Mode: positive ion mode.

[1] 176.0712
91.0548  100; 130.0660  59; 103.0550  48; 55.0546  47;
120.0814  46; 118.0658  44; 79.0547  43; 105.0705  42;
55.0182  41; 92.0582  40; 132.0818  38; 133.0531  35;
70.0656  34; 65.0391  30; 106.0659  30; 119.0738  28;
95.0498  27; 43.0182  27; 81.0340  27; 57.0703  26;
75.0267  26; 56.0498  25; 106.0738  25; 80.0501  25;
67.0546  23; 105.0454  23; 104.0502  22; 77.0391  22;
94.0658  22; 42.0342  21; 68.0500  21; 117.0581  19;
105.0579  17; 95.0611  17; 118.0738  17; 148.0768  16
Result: C10H10NO2+; most likely C10H9NO2 as [M+H]+. No structure assigned. (p = 0.77). Collision energy 90.
Peaks: 148.0768 C9H10NO+ (loss of CO); 133.0531 C8H7NO+•; 132.0818 C9H10N+ (loss of CO2); 130.0660 C9H8N+ (loss of CH2O2); 120.0814 C8H10N+ (loss of C2O2); 119.0738 C8H9N+•; 118.0658 C8H8N+ (loss of C2H2O2); 117.0581 C8H7N+•; 106.0659 C7H8N+ (loss of C3H2O2); 105.0705 C8H9+ (loss of C2HNO2); 105.0579 C7H7N+•; 104.0502 C7H6N+ (loss of C3H4O2); 103.0550 C8H7+ (loss of C2H3NO2); 95.0498 C6H7O+ (loss of C4H3NO); 94.0658 C6H8N+ (loss of C4H2O2); 91.0548 C7H7+ (loss of C3H3NO2); 81.0340 C5H5O+ (loss of C5H5NO); 80.0501 C5H6N+ (loss of C5H4O2); 79.0547 C6H7+ (loss of C4H3NO2); 77.0391 C6H5+ (loss of C4H5NO2); 68.0500 C4H6N+; 67.0546 C5H7+; 65.0391 C5H5+; 56.0498 C3H6N+; 55.0546 C4H7+; 55.0182 C3H3O+; 43.0182 C2H3O+; 42.0342 C2H4N+

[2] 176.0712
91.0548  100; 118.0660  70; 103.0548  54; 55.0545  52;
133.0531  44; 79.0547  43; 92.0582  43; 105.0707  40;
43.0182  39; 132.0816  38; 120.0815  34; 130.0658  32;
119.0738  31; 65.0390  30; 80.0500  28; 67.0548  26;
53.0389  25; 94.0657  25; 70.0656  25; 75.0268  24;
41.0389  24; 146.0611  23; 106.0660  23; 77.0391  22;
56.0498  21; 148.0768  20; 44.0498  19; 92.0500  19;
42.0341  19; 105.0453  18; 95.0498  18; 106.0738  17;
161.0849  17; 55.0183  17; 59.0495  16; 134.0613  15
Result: Ion formula C10H10NO2+; adduct and structure open. (p = 1.00). Collision energy 90.
Peaks: 148.0768 C9H10NO+ (loss of CO); 146.0611 C9H8NO+ (loss of CH2O); 134.0613 C8H8NO+ (loss of C2H2O); 133.0531 C8H7NO+•; 132.0816 C9H10N+ (loss of CO2); 130.0658 C9H8N+ (loss of CH2O2); 120.0815 C8H10N+ (loss of C2O2); 119.0738 C8H9N+•; 118.0660 C8H8N+ (loss of C2H2O2); 106.0660 C7H8N+ (loss of C3H2O2); 105.0707 C8H9+ (loss of C2HNO2); 103.0548 C8H7+ (loss of C2H3NO2); 95.0498 C6H7O+ (loss of C4H3NO); 94.0657 C6H8N+ (loss of C4H2O2); 92.0500 C6H6N+ (loss of C4H4O2); 91.0548 C7H7+ (loss of C3H3NO2); 80.0500 C5H6N+ (loss of C5H4O2); 79.0547 C6H7+ (loss of C4H3NO2); 77.0391 C6H5+ (loss of C4H5NO2); 67.0548 C5H7+; 65.0390 C5H5+; 56.0498 C3H6N+; 55.0545 C4H7+; 55.0183 C3H3O+; 53.0389 C4H5+; 44.0498 C2H6N+; 43.0182 C2H3O+; 42.0341 C2H4N+; 41.0389 C3H5+

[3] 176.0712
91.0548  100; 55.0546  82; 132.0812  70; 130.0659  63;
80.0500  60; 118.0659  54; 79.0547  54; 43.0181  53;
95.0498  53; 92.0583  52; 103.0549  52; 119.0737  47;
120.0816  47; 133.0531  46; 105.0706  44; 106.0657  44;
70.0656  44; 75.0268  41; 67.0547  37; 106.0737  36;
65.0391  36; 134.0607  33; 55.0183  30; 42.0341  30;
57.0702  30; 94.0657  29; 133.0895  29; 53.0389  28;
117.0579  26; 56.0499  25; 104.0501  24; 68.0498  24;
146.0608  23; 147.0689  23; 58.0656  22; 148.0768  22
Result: Ion formula C10H10NO2+; adduct and structure open. (p = 1.00). Collision energy 90.
Peaks: 148.0768 C9H10NO+ (loss of CO); 147.0689 C9H9NO+•; 146.0608 C9H8NO+ (loss of CH2O); 134.0607 C8H8NO+ (loss of C2H2O); 133.0531 C8H7NO+•; 132.0812 C9H10N+ (loss of CO2); 130.0659 C9H8N+ (loss of CH2O2); 120.0816 C8H10N+ (loss of C2O2); 119.0737 C8H9N+•; 118.0659 C8H8N+ (loss of C2H2O2); 117.0579 C8H7N+•; 106.0657 C7H8N+ (loss of C3H2O2); 105.0706 C8H9+ (loss of C2HNO2); 104.0501 C7H6N+ (loss of C3H4O2); 103.0549 C8H7+ (loss of C2H3NO2); 95.0498 C6H7O+ (loss of C4H3NO); 94.0657 C6H8N+ (loss of C4H2O2); 91.0548 C7H7+ (loss of C3H3NO2); 80.0500 C5H6N+ (loss of C5H4O2); 79.0547 C6H7+ (loss of C4H3NO2); 68.0498 C4H6N+; 67.0547 C5H7+; 65.0391 C5H5+; 56.0499 C3H6N+; 55.0546 C4H7+; 55.0183 C3H3O+; 53.0389 C4H5+; 43.0181 C2H3O+; 42.0341 C2H4N+

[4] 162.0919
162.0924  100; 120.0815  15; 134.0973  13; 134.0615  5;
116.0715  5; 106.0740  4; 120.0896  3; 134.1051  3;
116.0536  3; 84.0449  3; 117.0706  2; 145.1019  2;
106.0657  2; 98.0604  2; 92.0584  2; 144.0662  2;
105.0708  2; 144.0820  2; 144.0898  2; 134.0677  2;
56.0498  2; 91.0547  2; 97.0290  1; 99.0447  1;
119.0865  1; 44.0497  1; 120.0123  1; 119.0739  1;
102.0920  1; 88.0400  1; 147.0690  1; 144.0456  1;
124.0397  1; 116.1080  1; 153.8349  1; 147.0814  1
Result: Ion formula C10H12NO+; adduct and structure open. (p = 1.00). Collision energy 40.
Peaks: 162.0924 C10H12NO+ precursor; 144.0820 C10H10N+ (loss of H2O); 134.0973 C9H12N+ (loss of CO); 134.0615 C8H8NO+ (loss of C2H4); 120.0815 C8H10N+ (loss of C2H2O); 119.0865 C9H11+ (loss of HNCO); 117.0706 C9H9+ (loss of CH3NO); 106.0657 C7H8N+ (loss of C3H4O); 105.0708 C8H9+ (loss of C2H3NO); 98.0604 C5H8NO+ (loss of C5H4); 91.0547 C7H7+ (loss of C3H5NO); 84.0449 C4H6NO+ (loss of C6H6); 56.0498 C3H6N+; 44.0497 C2H6N+

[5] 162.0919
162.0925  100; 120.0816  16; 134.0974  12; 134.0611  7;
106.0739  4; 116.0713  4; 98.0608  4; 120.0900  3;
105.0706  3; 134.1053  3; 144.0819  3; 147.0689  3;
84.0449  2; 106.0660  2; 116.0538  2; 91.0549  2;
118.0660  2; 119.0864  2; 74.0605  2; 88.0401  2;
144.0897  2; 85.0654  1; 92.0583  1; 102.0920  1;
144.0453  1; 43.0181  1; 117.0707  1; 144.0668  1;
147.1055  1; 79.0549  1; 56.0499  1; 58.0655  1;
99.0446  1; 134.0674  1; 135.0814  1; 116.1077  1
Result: Ion formula C10H12NO+; adduct and structure open. (p = 1.00). Collision energy 40.
Peaks: 162.0925 C10H12NO+ precursor; 147.0689 C9H9NO+•; 144.0819 C10H10N+ (loss of H2O); 135.0814 C9H11O+ (loss of HCN); 134.0974 C9H12N+ (loss of CO); 134.0611 C8H8NO+ (loss of C2H4); 120.0816 C8H10N+ (loss of C2H2O); 119.0864 C9H11+ (loss of HNCO); 118.0660 C8H8N+ (loss of C2H4O); 117.0707 C9H9+ (loss of CH3NO); 106.0660 C7H8N+ (loss of C3H4O); 105.0706 C8H9+ (loss of C2H3NO); 98.0608 C5H8NO+ (loss of C5H4); 91.0549 C7H7+ (loss of C3H5NO); 85.0654 C5H9O+ (loss of C5H3N); 84.0449 C4H6NO+ (loss of C6H6); 79.0549 C6H7+ (loss of C4H5NO); 74.0605 C3H8NO+ (loss of C7H4); 58.0655 C3H8N+; 56.0499 C3H6N+; 43.0181 C2H3O+

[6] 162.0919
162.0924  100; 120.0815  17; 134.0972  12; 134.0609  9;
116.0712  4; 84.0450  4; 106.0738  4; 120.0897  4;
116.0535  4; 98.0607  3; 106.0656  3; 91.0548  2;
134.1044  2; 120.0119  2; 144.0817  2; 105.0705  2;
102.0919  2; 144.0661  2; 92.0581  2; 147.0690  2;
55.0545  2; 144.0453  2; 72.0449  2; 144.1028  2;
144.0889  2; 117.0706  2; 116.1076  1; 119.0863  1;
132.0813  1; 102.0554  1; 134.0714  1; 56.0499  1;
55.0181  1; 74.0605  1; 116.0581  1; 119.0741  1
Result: Ion formula C10H12NO+; adduct and structure open. (p = 1.00). Collision energy 40.
Peaks: 162.0924 C10H12NO+ precursor; 147.0690 C9H9NO+•; 144.0817 C10H10N+ (loss of H2O); 134.0972 C9H12N+ (loss of CO); 134.0609 C8H8NO+ (loss of C2H4); 132.0813 C9H10N+ (loss of CH2O); 120.0815 C8H10N+ (loss of C2H2O); 119.0863 C9H11+ (loss of HNCO); 117.0706 C9H9+ (loss of CH3NO); 106.0656 C7H8N+ (loss of C3H4O); 105.0705 C8H9+ (loss of C2H3NO); 98.0607 C5H8NO+ (loss of C5H4); 91.0548 C7H7+ (loss of C3H5NO); 84.0450 C4H6NO+ (loss of C6H6); 74.0605 C3H8NO+ (loss of C7H4); 72.0449 C3H6NO+ (loss of C7H6); 56.0499 C3H6N+; 55.0545 C4H7+; 55.0181 C3H3O+

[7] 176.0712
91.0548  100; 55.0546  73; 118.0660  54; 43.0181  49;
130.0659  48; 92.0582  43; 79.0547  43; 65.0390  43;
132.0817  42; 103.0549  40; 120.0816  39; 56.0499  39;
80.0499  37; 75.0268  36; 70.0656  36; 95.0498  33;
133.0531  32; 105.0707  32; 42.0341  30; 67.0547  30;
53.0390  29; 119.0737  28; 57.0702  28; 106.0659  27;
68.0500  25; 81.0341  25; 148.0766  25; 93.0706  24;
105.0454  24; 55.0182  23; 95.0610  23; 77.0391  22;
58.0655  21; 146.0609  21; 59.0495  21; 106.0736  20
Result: Ion formula C10H10NO2+; adduct and structure open. (p = 1.00). Collision energy 90.
Peaks: 148.0766 C9H10NO+ (loss of CO); 146.0609 C9H8NO+ (loss of CH2O); 133.0531 C8H7NO+•; 132.0817 C9H10N+ (loss of CO2); 130.0659 C9H8N+ (loss of CH2O2); 120.0816 C8H10N+ (loss of C2O2); 119.0737 C8H9N+•; 118.0660 C8H8N+ (loss of C2H2O2); 106.0659 C7H8N+ (loss of C3H2O2); 105.0707 C8H9+ (loss of C2HNO2); 103.0549 C8H7+ (loss of C2H3NO2); 95.0498 C6H7O+ (loss of C4H3NO); 93.0706 C7H9+ (loss of C3HNO2); 91.0548 C7H7+ (loss of C3H3NO2); 81.0341 C5H5O+ (loss of C5H5NO); 80.0499 C5H6N+ (loss of C5H4O2); 79.0547 C6H7+ (loss of C4H3NO2); 77.0391 C6H5+ (loss of C4H5NO2); 68.0500 C4H6N+; 67.0547 C5H7+; 65.0390 C5H5+; 56.0499 C3H6N+; 55.0546 C4H7+; 55.0182 C3H3O+; 53.0390 C4H5+; 43.0181 C2H3O+; 42.0341 C2H4N+

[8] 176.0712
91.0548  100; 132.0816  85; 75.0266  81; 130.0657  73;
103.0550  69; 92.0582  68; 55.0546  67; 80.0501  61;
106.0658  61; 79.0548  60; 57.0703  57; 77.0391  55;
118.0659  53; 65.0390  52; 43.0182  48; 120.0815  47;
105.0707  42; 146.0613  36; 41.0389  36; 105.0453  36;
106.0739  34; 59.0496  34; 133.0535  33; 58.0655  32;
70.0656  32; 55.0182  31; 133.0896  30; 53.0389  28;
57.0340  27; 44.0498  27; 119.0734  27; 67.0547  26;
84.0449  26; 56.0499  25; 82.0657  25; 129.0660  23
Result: Ion formula C10H10NO2+; adduct and structure open. (p = 1.00). Collision energy 90.
Peaks: 146.0613 C9H8NO+ (loss of CH2O); 133.0535 C8H7NO+•; 132.0816 C9H10N+ (loss of CO2); 130.0657 C9H8N+ (loss of CH2O2); 120.0815 C8H10N+ (loss of C2O2); 119.0734 C8H9N+•; 118.0659 C8H8N+ (loss of C2H2O2); 106.0658 C7H8N+ (loss of C3H2O2); 105.0707 C8H9+ (loss of C2HNO2); 103.0550 C8H7+ (loss of C2H3NO2); 91.0548 C7H7+ (loss of C3H3NO2); 84.0449 C4H6NO+ (loss of C6H4O); 80.0501 C5H6N+ (loss of C5H4O2); 79.0548 C6H7+ (loss of C4H3NO2); 77.0391 C6H5+ (loss of C4H5NO2); 67.0547 C5H7+; 65.0390 C5H5+; 57.0340 C3H5O+; 56.0499 C3H6N+; 55.0546 C4H7+; 55.0182 C3H3O+; 53.0389 C4H5+; 44.0498 C2H6N+; 43.0182 C2H3O+; 41.0389 C3H5+

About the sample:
MS platform: Thermo Orbitrap Exploris 480
Study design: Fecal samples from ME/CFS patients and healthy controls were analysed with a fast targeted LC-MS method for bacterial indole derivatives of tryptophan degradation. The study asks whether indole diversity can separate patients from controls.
Run details: material: feces; extract: 50% methanol, C18 solid phase extraction; clinical group: ME/CFS patient; chromatography: Reversed phase; CORTECS UPLC T3 (50 x 2.1mm, 1.6um); condition: MECFS
Title: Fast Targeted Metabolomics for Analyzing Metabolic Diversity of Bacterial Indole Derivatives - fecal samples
